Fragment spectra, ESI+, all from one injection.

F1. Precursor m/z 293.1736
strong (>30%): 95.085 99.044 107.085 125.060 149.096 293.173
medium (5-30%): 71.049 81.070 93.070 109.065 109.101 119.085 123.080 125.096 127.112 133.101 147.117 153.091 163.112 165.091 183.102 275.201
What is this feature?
Ion formula C17H25O4+; adduct and structure open. Estimated probability 0.98. tR 3.1 min.
Peak formulas, by exact mass: 71.049 = C4H7O+; 81.070 = C6H9+; 93.070 = C7H9+; 95.085 = C7H11+ loss of C10H14O4; 99.044 = C5H7O2+ loss of C12H18O2; 107.085 = C8H11+ loss of C9H14O4; 109.065 = C7H9O+ loss of C10H16O3; 109.101 = C8H13+ loss of C9H12O4; 119.085 = C9H11+ loss of C8H14O4; 125.060 = C7H9O2+ loss of C10H16O2; 127.112 = C8H15O+ loss of C9H10O3; 133.101 = C10H13+ loss of C7H12O4; 147.117 = C11H15+ loss of C6H10O4; 149.096 = C10H13O+ loss of C7H12O3; 153.091 = C9H13O2+ loss of C8H12O2; 163.112 = C11H15O+ loss of C6H10O3; 165.091 = C10H13O2+ loss of C7H12O2; 183.102 = C10H15O3+ loss of C7H10O; 293.173 = C17H25O4+ precursor

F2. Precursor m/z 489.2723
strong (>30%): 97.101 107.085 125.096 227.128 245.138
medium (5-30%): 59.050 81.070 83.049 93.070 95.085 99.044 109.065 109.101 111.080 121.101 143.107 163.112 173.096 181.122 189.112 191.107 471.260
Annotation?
Ion formula C24H41O10+; adduct and structure open. Estimated probability 0.98. tR 3.1 min.
Peak formulas, by exact mass: 59.050 = C3H7O+; 81.070 = C6H9+; 83.049 = C5H7O+; 93.070 = C7H9+; 95.085 = C7H11+; 97.101 = C7H13+; 99.044 = C5H7O2+; 107.085 = C8H11+; 109.065 = C7H9O+; 109.101 = C8H13+; 111.080 = C7H11O+; 143.107 = C8H15O2+; 163.112 = C11H15O+; 173.096 = C12H13O+; 181.122 = C11H17O2+; 189.112 = C9H17O4+; 191.107 = C12H15O2+; 227.128 = C12H19O4+; 245.138 = C12H21O5+; 471.260 = C24H39O9+ loss of H2O

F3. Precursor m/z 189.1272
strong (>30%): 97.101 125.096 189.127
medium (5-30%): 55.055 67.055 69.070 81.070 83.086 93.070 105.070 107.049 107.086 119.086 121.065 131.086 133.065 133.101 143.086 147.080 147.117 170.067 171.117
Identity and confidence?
Ion formula C13H17O+; adduct and structure open. Estimated probability 0.99. tR 3.1 min.
Peak formulas, by exact mass: 55.055 = C4H7+ loss of C9H10O; 67.055 = C5H7+ loss of C8H10O; 69.070 = C5H9+ loss of C8H8O; 81.070 = C6H9+ loss of C7H8O; 83.086 = C6H11+ loss of C7H6O; 93.070 = C7H9+ loss of C6H8O; 97.101 = C7H13+ loss of C6H4O; 105.070 = C8H9+ loss of C5H8O; 107.049 = C7H7O+ loss of C6H10; 107.086 = C8H11+ loss of C5H6O; 119.086 = C9H11+ loss of C4H6O; 121.065 = C8H9O+ loss of C5H8; 131.086 = C10H11+ loss of C3H6O; 133.065 = C9H9O+ loss of C4H8; 133.101 = C10H13+ loss of C3H4O; 143.086 = C11H11+ loss of C2H6O; 147.080 = C10H11O+ loss of C3H6; 147.117 = C11H15+ loss of C2H2O; 171.117 = C13H15+ loss of H2O; 189.127 = C13H17O+ precursor

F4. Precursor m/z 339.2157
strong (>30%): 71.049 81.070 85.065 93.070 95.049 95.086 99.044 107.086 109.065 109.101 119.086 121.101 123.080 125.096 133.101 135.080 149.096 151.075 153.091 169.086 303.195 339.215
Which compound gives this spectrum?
Tentative composition C19H31O5+. Estimated probability 0.65. tR 3.1 min.
Peak formulas, by exact mass: 71.049 = C4H7O+; 81.070 = C6H9+; 85.065 = C5H9O+; 93.070 = C7H9+; 95.049 = C6H7O+; 95.086 = C7H11+; 99.044 = C5H7O2+; 107.086 = C8H11+; 109.065 = C7H9O+; 109.101 = C8H13+; 119.086 = C9H11+; 133.101 = C10H13+; 135.080 = C9H11O+; 149.096 = C10H13O+ loss of C9H18O4; 151.075 = C9H11O2+ loss of C10H20O3; 153.091 = C9H13O2+ loss of C10H18O3; 169.086 = C9H13O3+ loss of C10H18O2; 303.195 = C19H27O3+ loss of 2 H2O; 339.215 = C19H31O5+ precursor

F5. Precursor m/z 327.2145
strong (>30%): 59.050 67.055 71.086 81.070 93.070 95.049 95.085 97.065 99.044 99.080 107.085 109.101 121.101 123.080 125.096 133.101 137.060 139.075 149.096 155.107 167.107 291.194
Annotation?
Ion C18H31O5+, likely [M+H]+ of C18H30O5; structure open. Estimated probability 0.80. tR 3.1 min.
Peak formulas, by exact mass: 59.050 = C3H7O+; 67.055 = C5H7+; 71.086 = C5H11+; 81.070 = C6H9+; 93.070 = C7H9+; 95.049 = C6H7O+; 95.085 = C7H11+; 97.065 = C6H9O+; 99.044 = C5H7O2+; 99.080 = C6H11O+; 107.085 = C8H11+; 109.101 = C8H13+; 133.101 = C10H13+ loss of C8H18O5; 137.060 = C8H9O2+ loss of C10H22O3; 139.075 = C8H11O2+ loss of C10H20O3; 149.096 = C10H13O+ loss of C8H18O4; 155.107 = C9H15O2+ loss of C9H16O3; 167.107 = C10H15O2+ loss of C8H16O3; 291.194 = C18H27O3+ loss of 2 H2O

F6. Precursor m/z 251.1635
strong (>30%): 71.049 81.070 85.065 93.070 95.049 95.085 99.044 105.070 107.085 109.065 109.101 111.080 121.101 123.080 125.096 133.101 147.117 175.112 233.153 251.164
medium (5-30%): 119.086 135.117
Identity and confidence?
Ion formula C15H23O3+; adduct and structure open. Estimated probability 1.00. tR 3.1 min.
Peak formulas, by exact mass: 71.049 = C4H7O+ loss of C11H16O2; 81.070 = C6H9+ loss of C9H14O3; 85.065 = C5H9O+ loss of C10H14O2; 93.070 = C7H9+ loss of C8H14O3; 95.049 = C6H7O+ loss of C9H16O2; 95.085 = C7H11+ loss of C8H12O3; 99.044 = C5H7O2+ loss of C10H16O; 105.070 = C8H9+ loss of C7H14O3; 107.085 = C8H11+ loss of C7H12O3; 109.065 = C7H9O+ loss of C8H14O2; 109.101 = C8H13+ loss of C7H10O3; 111.080 = C7H11O+ loss of C8H12O2; 119.086 = C9H11+ loss of C6H12O3; 133.101 = C10H13+ loss of C5H10O3; 135.117 = C10H15+ loss of C5H8O3; 147.117 = C11H15+ loss of C4H8O3; 175.112 = C12H15O+ loss of C3H8O2; 233.153 = C15H21O2+ loss of H2O; 251.164 = C15H23O3+ precursor

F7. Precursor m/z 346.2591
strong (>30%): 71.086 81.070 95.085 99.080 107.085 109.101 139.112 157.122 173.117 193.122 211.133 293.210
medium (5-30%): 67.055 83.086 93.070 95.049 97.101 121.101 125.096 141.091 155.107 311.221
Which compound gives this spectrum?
Ion C18H36NO5+, likely [M+NH4]+ of C18H32O5; structure open. Estimated probability 0.99. tR 3.1 min.
Peak formulas, by exact mass: 67.055 = C5H7+; 71.086 = C5H11+; 81.070 = C6H9+; 83.086 = C6H11+; 93.070 = C7H9+; 95.049 = C6H7O+; 95.085 = C7H11+; 97.101 = C7H13+; 99.080 = C6H11O+; 107.085 = C8H11+; 109.101 = C8H13+; 139.112 = C9H15O+; 141.091 = C8H13O2+; 155.107 = C9H15O2+ loss of C9H21NO3; 157.122 = C9H17O2+ loss of C9H19NO3; 173.117 = C9H17O3+ loss of C9H19NO2; 293.210 = C18H29O3+ loss of 2 H2O + NH3; 311.221 = C18H31O4+ loss of H2O + NH3

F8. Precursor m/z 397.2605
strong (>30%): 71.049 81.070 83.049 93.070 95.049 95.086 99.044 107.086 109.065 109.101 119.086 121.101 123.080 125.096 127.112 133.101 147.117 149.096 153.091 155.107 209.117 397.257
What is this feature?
Ion formula C22H37O6+; adduct and structure open. Another ion of the same compound would help confirm this. Estimated probability 0.94. tR 3.1 min.
Peak formulas, by exact mass: 71.049 = C4H7O+; 81.070 = C6H9+; 83.049 = C5H7O+; 93.070 = C7H9+; 95.049 = C6H7O+; 95.086 = C7H11+; 99.044 = C5H7O2+; 107.086 = C8H11+; 109.065 = C7H9O+; 109.101 = C8H13+; 119.086 = C9H11+; 127.112 = C8H15O+; 133.101 = C10H13+; 147.117 = C11H15+; 149.096 = C10H13O+; 153.091 = C9H13O2+; 155.107 = C9H15O2+; 209.117 = C12H17O3+ loss of C10H20O3; 397.257 = C22H37O6+ precursor

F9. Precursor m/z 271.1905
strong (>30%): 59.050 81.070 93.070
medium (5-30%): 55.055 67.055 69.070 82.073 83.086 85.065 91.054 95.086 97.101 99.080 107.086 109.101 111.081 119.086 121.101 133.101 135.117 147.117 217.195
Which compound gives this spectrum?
Ion C15H27O4+, likely [M+H]+ of C15H26O4; structure open. Estimated probability 0.92. tR 3.1 min.
Peak formulas, by exact mass: 55.055 = C4H7+; 59.050 = C3H7O+; 67.055 = C5H7+; 69.070 = C5H9+; 81.070 = C6H9+ loss of C9H18O4; 83.086 = C6H11+ loss of C9H16O4; 85.065 = C5H9O+ loss of C10H18O3; 91.054 = C7H7+ loss of C8H20O4; 93.070 = C7H9+ loss of C8H18O4; 95.086 = C7H11+ loss of C8H16O4; 97.101 = C7H13+ loss of C8H14O4; 99.080 = C6H11O+ loss of C9H16O3; 107.086 = C8H11+ loss of C7H16O4; 109.101 = C8H13+ loss of C7H14O4; 111.081 = C7H11O+ loss of C8H16O3; 119.086 = C9H11+ loss of C6H16O4; 133.101 = C10H13+ loss of C5H14O4; 135.117 = C10H15+ loss of C5H12O4; 147.117 = C11H15+ loss of C4H12O4

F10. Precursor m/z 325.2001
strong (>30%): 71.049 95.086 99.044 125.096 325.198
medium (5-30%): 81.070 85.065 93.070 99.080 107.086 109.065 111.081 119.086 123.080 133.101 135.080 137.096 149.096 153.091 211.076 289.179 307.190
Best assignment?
Ion formula C18H29O5+; adduct and structure open. Estimated probability 1.00. tR 3.1 min.
Peak formulas, by exact mass: 71.049 = C4H7O+; 81.070 = C6H9+; 85.065 = C5H9O+; 93.070 = C7H9+; 95.086 = C7H11+; 99.044 = C5H7O2+; 99.080 = C6H11O+; 107.086 = C8H11+; 109.065 = C7H9O+; 111.081 = C7H11O+; 119.086 = C9H11+; 133.101 = C10H13+ loss of C8H16O5; 135.080 = C9H11O+ loss of C9H18O4; 137.096 = C9H13O+ loss of C9H16O4; 149.096 = C10H13O+ loss of C8H16O4; 153.091 = C9H13O2+ loss of C9H16O3; 289.179 = C18H25O3+ loss of 2 H2O; 307.190 = C18H27O4+ loss of H2O; 325.198 = C18H29O5+ precursor

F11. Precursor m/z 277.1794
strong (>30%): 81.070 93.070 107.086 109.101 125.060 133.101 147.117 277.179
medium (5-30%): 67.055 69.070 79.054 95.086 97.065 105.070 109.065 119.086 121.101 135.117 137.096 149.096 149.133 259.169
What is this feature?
Ion formula C17H25O3+; adduct and structure open. Estimated probability 1.00. tR 3.1 min.
Peak formulas, by exact mass: 67.055 = C5H7+; 69.070 = C5H9+; 79.054 = C6H7+ loss of C11H18O3; 81.070 = C6H9+ loss of C11H16O3; 93.070 = C7H9+ loss of C10H16O3; 95.086 = C7H11+ loss of C10H14O3; 97.065 = C6H9O+ loss of C11H16O2; 105.070 = C8H9+ loss of C9H16O3; 107.086 = C8H11+ loss of C9H14O3; 109.065 = C7H9O+ loss of C10H16O2; 109.101 = C8H13+ loss of C9H12O3; 119.086 = C9H11+ loss of C8H14O3; 125.060 = C7H9O2+ loss of C10H16O; 133.101 = C10H13+ loss of C7H12O3; 135.117 = C10H15+ loss of C7H10O3; 137.096 = C9H13O+ loss of C8H12O2; 147.117 = C11H15+ loss of C6H10O3; 149.096 = C10H13O+ loss of C7H12O2; 149.133 = C11H17+ loss of C6H8O3; 259.169 = C17H23O2+ loss of H2O; 277.179 = C17H25O3+ precursor

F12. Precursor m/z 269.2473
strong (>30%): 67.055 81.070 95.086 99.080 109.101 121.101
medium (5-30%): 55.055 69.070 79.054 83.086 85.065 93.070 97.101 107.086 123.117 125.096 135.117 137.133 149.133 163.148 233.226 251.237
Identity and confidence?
Ion formula C17H33O2+; adduct and structure open. Estimated probability 1.00. tR 3.2 min.
Peak formulas, by exact mass: 55.055 = C4H7+; 67.055 = C5H7+; 69.070 = C5H9+; 79.054 = C6H7+ loss of C11H26O2; 81.070 = C6H9+ loss of C11H24O2; 83.086 = C6H11+ loss of C11H22O2; 85.065 = C5H9O+ loss of C12H24O; 93.070 = C7H9+ loss of C10H24O2; 95.086 = C7H11+ loss of C10H22O2; 97.101 = C7H13+ loss of C10H20O2; 99.080 = C6H11O+ loss of C11H22O; 107.086 = C8H11+ loss of C9H22O2; 109.101 = C8H13+ loss of C9H20O2; 123.117 = C9H15+ loss of C8H18O2; 135.117 = C10H15+ loss of C7H18O2; 137.133 = C10H17+ loss of C7H16O2; 233.226 = C17H29+ loss of 2 H2O; 251.237 = C17H31O+ loss of H2O

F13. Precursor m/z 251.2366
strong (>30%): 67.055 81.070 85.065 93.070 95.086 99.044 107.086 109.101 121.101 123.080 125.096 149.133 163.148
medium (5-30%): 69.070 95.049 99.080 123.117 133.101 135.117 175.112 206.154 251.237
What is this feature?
Ion C17H31O+, likely [M+H]+ of C17H30O; structure open. Estimated probability 0.84. tR 3.2 min.
Candidates for C17H30O [M+H]+, with the chance of each: heptadeca-3,7,9-trien-6-ol, CCC=CCC(O)C=CC=CCCCCCCC: 0.22; heptadeca-11,13-dien-2-one, CCCC=CC=CCCCCCCCCC(C)=O: 0.04; C=CCCCCCC(O)C=CC=CCCCCC (in silico): 0.03; not listed: 0.71
Peak formulas, by exact mass: 67.055 = C5H7+ loss of C12H24O; 69.070 = C5H9+ loss of C12H22O; 81.070 = C6H9+ loss of C11H22O; 85.065 = C5H9O+ loss of C12H22; 93.070 = C7H9+ loss of C10H22O; 95.049 = C6H7O+ loss of C11H24; 95.086 = C7H11+ loss of C10H20O; 99.080 = C6H11O+ loss of C11H20; 107.086 = C8H11+ loss of C9H20O; 109.101 = C8H13+ loss of C9H18O; 123.117 = C9H15+ loss of C8H16O; 133.101 = C10H13+ loss of C7H18O; 135.117 = C10H15+ loss of C7H16O; 149.133 = C11H17+ loss of C6H14O; 163.148 = C12H19+ loss of C5H12O; 251.237 = C17H31O+ precursor

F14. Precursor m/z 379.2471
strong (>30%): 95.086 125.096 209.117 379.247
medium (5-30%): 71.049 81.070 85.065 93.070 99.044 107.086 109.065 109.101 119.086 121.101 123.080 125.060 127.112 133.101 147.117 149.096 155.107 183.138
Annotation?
Ion formula C22H35O5+; adduct and structure open. Estimated probability 1.00. tR 3.2 min.
Peak formulas, by exact mass: 71.049 = C4H7O+; 81.070 = C6H9+; 85.065 = C5H9O+; 93.070 = C7H9+; 95.086 = C7H11+; 99.044 = C5H7O2+; 107.086 = C8H11+; 109.065 = C7H9O+; 109.101 = C8H13+; 119.086 = C9H11+; 125.060 = C7H9O2+; 127.112 = C8H15O+; 133.101 = C10H13+; 147.117 = C11H15+; 149.096 = C10H13O+; 155.107 = C9H15O2+; 183.138 = C11H19O2+ loss of C11H16O3; 209.117 = C12H17O3+ loss of C10H18O2; 379.247 = C22H35O5+ precursor

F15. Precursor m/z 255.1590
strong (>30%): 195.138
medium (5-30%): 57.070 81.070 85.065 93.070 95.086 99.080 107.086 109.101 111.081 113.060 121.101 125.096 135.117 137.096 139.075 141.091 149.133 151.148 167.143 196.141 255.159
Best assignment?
Ion formula C14H23O4+; adduct and structure open. Estimated probability 0.99. tR 3.2 min.
Peak formulas, by exact mass: 57.070 = C4H9+ loss of C10H14O4; 81.070 = C6H9+ loss of C8H14O4; 85.065 = C5H9O+ loss of C9H14O3; 93.070 = C7H9+ loss of C7H14O4; 95.086 = C7H11+ loss of C7H12O4; 99.080 = C6H11O+ loss of C8H12O3; 107.086 = C8H11+ loss of C6H12O4; 109.101 = C8H13+ loss of C6H10O4; 111.081 = C7H11O+ loss of C7H12O3; 113.060 = C6H9O2+ loss of C8H14O2; 135.117 = C10H15+ loss of C4H8O4; 137.096 = C9H13O+ loss of C5H10O3; 139.075 = C8H11O2+ loss of C6H12O2; 141.091 = C8H13O2+ loss of C6H10O2; 149.133 = C11H17+ loss of C3H6O4; 151.148 = C11H19+ loss of C3H4O4; 167.143 = C11H19O+ loss of C3H4O3; 195.138 = C12H19O2+ loss of C2H4O2; 255.159 = C14H23O4+ precursor

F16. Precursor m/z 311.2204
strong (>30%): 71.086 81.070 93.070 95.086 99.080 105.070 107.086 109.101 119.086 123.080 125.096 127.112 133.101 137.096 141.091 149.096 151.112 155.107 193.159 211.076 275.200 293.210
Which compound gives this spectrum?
Ion formula C18H31O4+; adduct and structure open. Class: Fatty Acyls. Estimated probability 1.00. tR 3.2 min.
Peak formulas, by exact mass: 71.086 = C5H11+; 81.070 = C6H9+; 93.070 = C7H9+; 95.086 = C7H11+; 99.080 = C6H11O+; 105.070 = C8H9+; 107.086 = C8H11+; 109.101 = C8H13+; 119.086 = C9H11+ loss of C9H20O4; 127.112 = C8H15O+ loss of C10H16O3; 133.101 = C10H13+ loss of C8H18O4; 137.096 = C9H13O+ loss of C9H18O3; 141.091 = C8H13O2+ loss of C10H18O2; 149.096 = C10H13O+ loss of C8H18O3; 151.112 = C10H15O+ loss of C8H16O3; 155.107 = C9H15O2+ loss of C9H16O2; 193.159 = C13H21O+ loss of C5H10O3; 275.200 = C18H27O2+ loss of 2 H2O; 293.210 = C18H29O3+ loss of H2O

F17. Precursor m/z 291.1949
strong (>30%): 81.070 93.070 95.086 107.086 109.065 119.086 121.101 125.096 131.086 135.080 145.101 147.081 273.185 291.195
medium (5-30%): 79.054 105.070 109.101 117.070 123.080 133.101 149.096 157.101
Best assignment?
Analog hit: FA 18:3;O2 | [M+H-H2O]+ | delta -2.0157 | -H2. That gives C18H27O3+. The scaffold is a hypothesis. tR 3.2 min.
Peak formulas, by exact mass: 79.054 = C6H7+; 81.070 = C6H9+; 93.070 = C7H9+ loss of C11H18O3; 95.086 = C7H11+ loss of C11H16O3; 105.070 = C8H9+ loss of C10H18O3; 107.086 = C8H11+ loss of C10H16O3; 109.065 = C7H9O+ loss of C11H18O2; 109.101 = C8H13+ loss of C10H14O3; 117.070 = C9H9+ loss of C9H18O3; 119.086 = C9H11+ loss of C9H16O3; 131.086 = C10H11+ loss of C8H16O3; 133.101 = C10H13+ loss of C8H14O3; 135.080 = C9H11O+ loss of C9H16O2; 145.101 = C11H13+ loss of C7H14O3; 147.081 = C10H11O+ loss of C8H16O2; 149.096 = C10H13O+ loss of C8H14O2; 157.101 = C12H13+ loss of C6H14O3; 273.185 = C18H25O2+ loss of H2O; 291.195 = C18H27O3+ precursor

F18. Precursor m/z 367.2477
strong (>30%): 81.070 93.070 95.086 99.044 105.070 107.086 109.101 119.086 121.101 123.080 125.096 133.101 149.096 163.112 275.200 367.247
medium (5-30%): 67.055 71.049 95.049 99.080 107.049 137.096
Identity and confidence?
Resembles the [M+H-H2O]+ spectrum of FA 18:2;O3 (m/z 311.2217); the precursor differs by +C3H4O. Ion formula C21H35O5+. Treat the relationship as a lead only. tR 3.2 min.
Peak formulas, by exact mass: 67.055 = C5H7+; 81.070 = C6H9+; 93.070 = C7H9+; 95.049 = C6H7O+; 95.086 = C7H11+; 105.070 = C8H9+; 107.086 = C8H11+; 109.101 = C8H13+; 119.086 = C9H11+; 133.101 = C10H13+; 137.096 = C9H13O+; 149.096 = C10H13O+; 163.112 = C11H15O+; 275.200 = C18H27O2+ loss of C3H8O3; 367.247 = C21H35O5+ precursor

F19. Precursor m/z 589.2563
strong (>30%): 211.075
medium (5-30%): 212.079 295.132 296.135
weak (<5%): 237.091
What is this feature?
Unassigned. tR 3.2 min.

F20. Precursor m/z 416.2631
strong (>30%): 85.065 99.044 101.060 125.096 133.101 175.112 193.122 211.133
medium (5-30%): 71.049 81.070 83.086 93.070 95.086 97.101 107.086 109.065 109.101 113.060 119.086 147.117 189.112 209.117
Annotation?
Ion C21H38NO7+, likely [M+NH4]+ of C21H34O7; structure open. Estimated probability 0.97. tR 3.2 min.
Peak formulas, by exact mass: 71.049 = C4H7O+; 81.070 = C6H9+; 83.086 = C6H11+; 85.065 = C5H9O+; 93.070 = C7H9+; 95.086 = C7H11+; 97.101 = C7H13+; 99.044 = C5H7O2+; 101.060 = C5H9O2+; 107.086 = C8H11+; 109.065 = C7H9O+; 109.101 = C8H13+; 113.060 = C6H9O2+; 119.086 = C9H11+; 133.101 = C10H13+; 147.117 = C11H15+; 175.112 = C12H15O+; 189.112 = C9H17O4+; 193.122 = C12H17O2+; 209.117 = C12H17O3+; 211.133 = C12H19O3+

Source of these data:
Species: Homo sapiens
Instrument: Q Exactive
Sample: method: C18 reverse phase, positive ESI, Q Exactive; time: day 8; extract: ethanol-water (9:1); material: oral cavity swab
MassIVE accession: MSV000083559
